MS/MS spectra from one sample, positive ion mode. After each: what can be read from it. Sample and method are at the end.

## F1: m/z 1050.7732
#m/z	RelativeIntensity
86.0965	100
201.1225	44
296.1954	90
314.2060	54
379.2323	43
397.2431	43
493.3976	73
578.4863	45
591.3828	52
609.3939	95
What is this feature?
No confident match or formula. Retention time: 25.0 min.

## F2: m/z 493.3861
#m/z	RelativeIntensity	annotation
67.0547	57	C5H7+
69.0702	46	C5H9+
81.0701	100	C6H9+
83.0859	30	C6H11+
95.0856	96	C7H11+
97.1010	24	C7H13+
109.1011	43	C8H13+
121.1009	31	C9H13+
123.1163	24	C9H15+
135.1160	26	C10H15+
Identity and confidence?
Formula C30H52O5 ([M+H]+), rings plus double bonds: 5. No structure assigned. Retention time: 25.1 min.

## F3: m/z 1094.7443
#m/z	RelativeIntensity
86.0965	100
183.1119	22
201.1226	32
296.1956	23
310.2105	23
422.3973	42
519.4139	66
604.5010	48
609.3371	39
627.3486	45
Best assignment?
Not annotated. Retention time: 25.1 min.

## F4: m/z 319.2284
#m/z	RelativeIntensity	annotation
61.0111	7	C2H5S+
69.0702	12	C5H9+
81.0702	5	C6H9+
83.0857	12	C6H11+
95.0856	7	C7H11+
97.1012	14	C7H13+
111.1167	4	C8H15+
135.1163	4	C10H15+
273.2232	10	C16H33OS+ (CH2O2 lost)
301.2183	100	C17H33O2S+ (H2O lost)
Best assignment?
Formula only (level 4): C17H34O3S, [M+H]+. Retention time: 25.2 min.

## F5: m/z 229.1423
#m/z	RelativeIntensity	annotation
57.0340	8	C3H5O+
67.0546	33	C5H7+
83.0858	5	C6H11+
109.1011	100	C8H13+
111.0802	4	C7H11O+
119.0853	8	C9H11+
137.0958	6	C9H13O+ (C3H8O3 lost)
155.1059	15	C9H15O2+ (C3H6O2 lost)
173.1165	28	C9H17O3+ (C3H4O lost)
229.1413	47	C12H21O4+ precursor
Which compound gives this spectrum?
Ion C12H21O4+, likely [M+H]+ of C12H20O4; structure open. Confidence 0.95. Retention time: 25.4 min.

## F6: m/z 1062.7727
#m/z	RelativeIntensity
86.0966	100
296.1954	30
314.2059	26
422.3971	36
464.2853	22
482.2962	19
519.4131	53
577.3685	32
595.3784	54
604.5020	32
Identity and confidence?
No annotation. Retention time: 25.4 min.

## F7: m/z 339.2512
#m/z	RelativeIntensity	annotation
85.1014	19	C6H13+
95.0855	16	C7H11+
109.1011	14	C8H13+
113.0958	19	C7H13O+
179.1423	53	C12H19O+
181.1580	23	C12H21O+
251.1633	15	C15H23O3+ (C5H12O lost)
275.2355	32	C19H31O+ (CH2O2 + H2O lost)
303.2305	56	C20H31O2+ (2 H2O lost)
321.2408	100	C20H33O3+ (H2O lost)
What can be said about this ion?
Ion C20H35O4+, likely [M+H]+ of C20H34O4; structure open. Confidence 0.86. Retention time: 25.4 min.

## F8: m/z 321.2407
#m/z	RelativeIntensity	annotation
81.0701	6	C6H9+
85.1013	8	C6H13+
95.0855	9	C7H11+
109.0647	18	C7H9O+
179.1422	100	C12H19O+
191.1425	7	C13H19O+
251.1628	29	C15H23O3+ (C5H10 lost)
275.2353	13	C19H31O+ (CH2O2 lost)
303.2302	43	C20H31O2+ (H2O lost)
321.2411	94	C20H33O3+ precursor
Annotation?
Ion formula C20H33O3+; adduct and structure open. Confidence 1.00. Possibly an in-source product of F7. Retention time: 25.4 min.

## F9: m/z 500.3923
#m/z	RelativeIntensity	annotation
67.0546	19	C5H7+
109.1011	51	C8H13+
155.1057	17	C9H15O2+
173.1163	32	C9H17O3+
210.1843	20	C13H24NO+
228.1944	13	C13H26NO2+
229.1427	84	C12H21O4+
311.2566	100	C19H35O3+
465.3556	42	C28H49O5+ (H2O + NH3 lost)
482.4184	39
Which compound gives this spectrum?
Ion formula C28H54NO6+; adduct and structure open. Likely class: Glycerolipids. Confidence 0.99. Retention time: 25.5 min.

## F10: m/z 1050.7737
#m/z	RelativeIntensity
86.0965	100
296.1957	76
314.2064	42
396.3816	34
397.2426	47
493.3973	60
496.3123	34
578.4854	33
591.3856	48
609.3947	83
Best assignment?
Unassigned. Retention time: 25.6 min.

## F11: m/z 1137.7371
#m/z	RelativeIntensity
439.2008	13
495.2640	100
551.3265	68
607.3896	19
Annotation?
Unassigned. Retention time: 25.6 min.

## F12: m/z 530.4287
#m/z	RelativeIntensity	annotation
67.8967	1
209.1273	3	C11H17N2O2+
292.2005	32	C16H26N3O2+
446.3729	1	C27H48N3O2+ (C5H8O lost)
447.3551	2
456.3566	5	C28H46N3O2+ (C4H10O lost)
512.4185	12	C32H54N3O2+ (H2O lost)
530.4296	100	C32H56N3O3+ precursor
Which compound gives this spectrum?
Ion formula probably C32H56N3O3+. Confidence 0.84. Retention time: 25.7 min.

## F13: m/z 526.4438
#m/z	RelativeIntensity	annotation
69.0703	6	C5H9+
76.0396	100	C2H6NO2+
95.0856	10	C7H11+
109.1013	11	C8H13+
121.1009	7	C9H13+
135.1161	6	C10H15+
191.1783	11	C14H23+
209.1884	19
284.2208	26	C16H30NO3+
508.4364	11	C31H58NO4+ (H2O lost)
Which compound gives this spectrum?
Ion C31H60NO5+, likely [M+H]+ of C31H59NO5; structure open. Confidence 0.97. Retention time: 25.7 min.
Candidates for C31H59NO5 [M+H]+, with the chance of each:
- 2-(8-pentadecanoyloxytetradecanoylamino)acetic acid, CCCCCCCCCCCCCCC(=O)OC(CCCCCC)CCCCCCC(=O)NCC(=O)O (16%)
- CCCCCCCCCCCC(CC(=O)NCC(=O)O)OC(=O)CCCCCCCCCCCC(C)C (in silico) (13%)
- none of these (71%)

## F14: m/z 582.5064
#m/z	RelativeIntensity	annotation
57.0704	13	C4H9+
69.0702	11	C5H9+
81.0703	14	C6H9+
83.0858	12	C6H11+
90.0553	30
95.0858	25	C7H11+
97.1016	11	C7H13+
311.2567	100	C19H35O3+
322.2731	21	C20H36NO2+
547.4695	29	C35H63O4+ (H2O + NH3 lost)
Which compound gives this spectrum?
Ion formula C35H68NO5+; adduct and structure open. Confidence 1.00. Retention time: 25.7 min.

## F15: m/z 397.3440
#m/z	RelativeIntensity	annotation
57.0703	11	C4H9+
71.0858	9	C5H11+
81.0702	10	C6H9+
95.0855	17	C7H11+
173.1321	11	C13H17+
267.2100	13	C20H27+
271.2413	13	C20H31+
285.2198	13	C20H29O+
379.3347	44	C28H43+ (H2O lost)
397.3454	100	C28H45O+ precursor
What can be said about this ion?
Ion formula C28H45O+; adduct and structure open. Confidence 1.00. Retention time: 25.8 min.

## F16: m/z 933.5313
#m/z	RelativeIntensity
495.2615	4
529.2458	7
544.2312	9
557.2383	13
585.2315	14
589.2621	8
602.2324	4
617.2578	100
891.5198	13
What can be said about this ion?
Unknown. Retention time: 25.8 min.

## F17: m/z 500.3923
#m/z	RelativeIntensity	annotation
109.1010	44	C8H13+
155.1065	17	C9H15O2+
173.1168	26	C9H17O3+
210.1844	28	C13H24NO+
228.1947	24	C13H26NO2+
229.1424	75	C12H21O4+
272.2572	14	C16H34NO2+
311.2564	100	C19H35O3+
465.3566	40	C28H49O5+ (H2O + NH3 lost)
482.4184	63
What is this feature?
Ion formula C28H54NO6+; adduct and structure open. Likely class: Glycerolipids. Confidence 0.99. Retention time: 25.8 min.

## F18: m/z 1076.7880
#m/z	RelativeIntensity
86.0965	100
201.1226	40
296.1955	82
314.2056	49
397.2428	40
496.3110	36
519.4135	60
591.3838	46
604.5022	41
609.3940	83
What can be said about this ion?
No confident match or formula. Retention time: 26.0 min.

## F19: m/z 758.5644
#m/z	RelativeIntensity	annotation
58.0656	35	C3H8N+
69.0703	23	C5H9+
81.0701	28	C6H9+
83.0857	26	C6H11+
95.0855	43	C7H11+
97.1012	24	C7H13+
109.1010	25	C8H13+
184.0726	59	C5H15NO4P+
265.2512	28	C18H33O+
603.5319	100	C39H71O4+
Annotation?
PC 34:2, C42H80NO8P, [M+H]+; phosphatidylcholine by its class-specific fragments. Retention time: 26.1 min.

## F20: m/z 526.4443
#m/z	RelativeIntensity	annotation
76.0397	100	C2H6NO2+
81.0703	11	C6H9+
83.0856	11	C6H11+
97.1008	10	C7H13+
109.1011	10	C8H13+
135.1159	14	C10H15+
209.1900	12	C14H25O+
284.2206	28	C16H30NO3+
406.2611	15
508.4314	36
Best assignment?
Ion C31H60NO5+, likely [M+H]+ of C31H59NO5; structure open. Confidence 0.95. Retention time: 26.1 min.
Candidates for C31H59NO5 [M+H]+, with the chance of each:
- 2-(8-pentadecanoyloxytetradecanoylamino)acetic acid, CCCCCCCCCCCCCCC(=O)OC(CCCCCC)CCCCCCC(=O)NCC(=O)O (16%)
- CCCCCCCCCCCC(CC(=O)NCC(=O)O)OC(=O)CCCCCCCCCCCC(C)C (in silico) (13%)
- none of these (71%)

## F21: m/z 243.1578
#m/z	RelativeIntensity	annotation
67.0546	44	C5H7+
81.0701	100	C6H9+
85.0650	37	C5H9O+
109.1012	23	C8H13+
123.1163	51	C9H15+
133.1006	30	C10H13+
151.1111	23	C10H15O+ (C3H8O3 lost)
187.1321	31	C10H19O3+ (C3H4O lost)
202.1080	36
243.1559	41	C13H23O4+ precursor
What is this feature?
Ion formula C13H23O4+; adduct and structure open. Confidence 1.00. Retention time: 26.2 min.
Candidates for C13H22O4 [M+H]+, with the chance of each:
- O=C(CCCCCCCC1CO1)OCC1CO1 (in silico) (8%)
- none of these (92%)

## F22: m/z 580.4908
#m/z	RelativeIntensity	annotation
67.0546	17	C5H7+
69.0703	20	C5H9+
76.0395	36
81.0701	43	C6H9+
95.0855	37	C7H11+
97.1011	19	C7H13+
109.1012	58	C8H13+
184.0732	36	C9H12O4+•
311.2567	18	C19H35O3+
439.3397	100	C26H47O5+
What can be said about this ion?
Precursor ion composition C35H66NO5+; no structure assigned. Retention time: 26.3 min.

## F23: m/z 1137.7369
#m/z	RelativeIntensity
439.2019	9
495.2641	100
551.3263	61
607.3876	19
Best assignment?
No annotation. Retention time: 26.4 min.

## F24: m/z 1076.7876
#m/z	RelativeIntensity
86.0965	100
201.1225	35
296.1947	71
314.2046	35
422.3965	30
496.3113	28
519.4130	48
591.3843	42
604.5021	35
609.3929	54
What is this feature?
No confident match or formula. Retention time: 26.6 min.

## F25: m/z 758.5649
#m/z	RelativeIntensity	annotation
58.0657	32	C3H8N+
69.0703	21	C5H9+
81.0701	29	C6H9+
83.0857	23	C6H11+
95.0856	41	C7H11+
97.1012	22	C7H13+
109.1011	21	C8H13+
184.0726	59	C5H15NO4P+
265.2515	26	C18H33O+
603.5320	100	C39H71O4+
Best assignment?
PC 34:2, C42H80NO8P, [M+H]+; phosphatidylcholine by its class-specific fragments. Retention time: 26.6 min.

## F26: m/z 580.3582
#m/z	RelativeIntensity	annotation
67.0546	21	C5H7+
76.0396	24	C2H6NO2+
81.0701	28	C6H9+
95.0857	31	C7H11+
97.1014	18	C7H13+
109.1011	48	C8H13+
173.1167	18	C9H17O3+
184.0724	44	C5H15NO4P+
294.2785	18	C19H36NO+
439.3400	100	C26H47O5+
What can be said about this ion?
Ion formula C28H55NO9P+; adduct and structure open. Likely class: Glycerophospholipids. Confidence 1.00. Retention time: 26.6 min.

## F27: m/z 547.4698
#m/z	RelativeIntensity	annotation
67.0546	62	C5H7+
69.0703	84	C5H9+
81.0701	100	C6H9+
83.0857	85	C6H11+
95.0856	99	C7H11+
97.1012	69	C7H13+
109.1011	44	C8H13+
121.1009	72	C9H13+
135.1163	60	C10H15+
547.4700	35	C35H63O4+ precursor
Which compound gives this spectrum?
Ion C35H63O4+, likely [M+H-H2O]+ of C35H64O5; structure open. Confidence 0.95. Retention time: 26.8 min.

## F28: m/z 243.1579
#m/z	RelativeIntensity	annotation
67.0546	40	C5H7+
71.0495	24	C4H7O+
81.0701	100	C6H9+
85.0650	28	C5H9O+
123.1164	56	C9H15+
133.1003	28	C10H13+
151.1109	26	C10H15O+ (C3H8O3 lost)
187.1317	32	C10H19O3+ (C3H4O lost)
202.1080	52
243.1560	44	C13H23O4+ precursor
Which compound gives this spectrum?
Ion formula C13H23O4+; adduct and structure open. Confidence 1.00. Retention time: 26.9 min.
Candidates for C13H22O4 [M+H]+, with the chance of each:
- O=C(CCCCCCCC1CO1)OCC1CO1 (in silico) (8%)
- none of these (92%)

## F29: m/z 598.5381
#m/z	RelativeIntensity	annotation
84.0444	6	C4H6NO+
97.1013	7	C7H13+
102.0549	8	C4H8NO2+
115.0863	18
268.2626	18	C17H34NO+
294.2777	63	C19H36NO+
312.2882	100	C19H38NO2+
330.2986	7	C19H40NO3+
562.5164	27	C36H68NO3+ (2 H2O lost)
580.5272	71	C36H70NO4+ (H2O lost)
Annotation?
Ion C36H72NO5+, likely [M+H]+ of C36H71NO5; structure open. Confidence 0.79. Retention time: 26.9 min.

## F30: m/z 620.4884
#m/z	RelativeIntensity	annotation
81.0701	7	C6H9+
95.0855	8	C7H11+
109.1010	20	C8H13+
124.0059	22	C2H6NO3S+
173.1168	7	C9H17O3+
184.0725	33	C9H12O4+•
334.2392	100	C17H36NO3S+
352.2498	42	C17H38NO4S+
479.3712	34
584.4678	11	C34H66NO4S+ (2 H2O lost)
Which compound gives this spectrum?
Best formula C34H69NO6S as [M+H]+; not identified further. Retention time: 27.0 min.

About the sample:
Organism or sample type: Pseudoalteromonas denitrificans
Instrument: Q Exactive Plus
Preparation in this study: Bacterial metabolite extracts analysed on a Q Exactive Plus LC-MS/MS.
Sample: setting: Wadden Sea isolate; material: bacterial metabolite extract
Project: microbeMASST submission MPI Bremen
